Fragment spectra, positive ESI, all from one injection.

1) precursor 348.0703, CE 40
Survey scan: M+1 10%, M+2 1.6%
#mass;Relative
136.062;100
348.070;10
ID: adenosine 5'-monophosphate, Nc1ncnc2c1ncn2C1OC(COP(=O)(O)O)C(O)C1O or a close isomer (C10H14N5O7P, [M+H]+). Confidence 0.93. Elutes at 1.4 min.
Ranked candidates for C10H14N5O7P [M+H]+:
- adenosine 5'-monophosphate, Nc1ncnc2c1ncn2C1OC(COP(=O)(O)O)C(O)C1O: 39%
- 2'-Adenylic acid, Nc1ncnc2c1ncn2C1OC(CO)C(O)C1OP(=O)(O)O: 5%
- 3'-AMP, Nc1ncnc2c1ncn2C1OC(CO)C(OP(=O)(O)O)C1O: 4%
- 7-(5-O-phosphono-ribofuranosyl)-7H-purin-2-amine, N=c1nc2ncn(C3OC(COP(=O)(O)O)C(O)C3O)c2c[nH]1: 3%
- none of these: 49%
Peaks:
- 348.070 precursor
- 136.062 C5H6N5+

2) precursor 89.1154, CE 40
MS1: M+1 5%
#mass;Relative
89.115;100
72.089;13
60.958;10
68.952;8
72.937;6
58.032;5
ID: Not annotated. Elutes at 1.4 min.

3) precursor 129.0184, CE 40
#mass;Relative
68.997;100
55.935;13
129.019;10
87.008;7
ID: Ion formula C5H5O4+; adduct and structure open. Another ion of the same compound would help confirm this. Confidence 0.98. Elutes at 1.4 min.
Peaks:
- 129.019 precursor
- 87.008 C3H3O3+ (loss of C2H2O)
- 68.997 C3HO2+ (loss of C2H4O2)

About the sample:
Organism or sample type: Mus musculus
Acquired on: Thermo Q Exactive HF hybrid Orbitrap
Study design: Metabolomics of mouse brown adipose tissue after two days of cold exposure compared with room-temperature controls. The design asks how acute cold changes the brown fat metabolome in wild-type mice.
This injection: treatment: cold exposure 4 C; method: positive mode, BEH C18; material: brown adipose tissue; time: 2 days; genotype: wild type
Dataset: Paracrine stimulation of brown adipose tissue vascularization by adipocyte O-GlcNAc signaling
Accession: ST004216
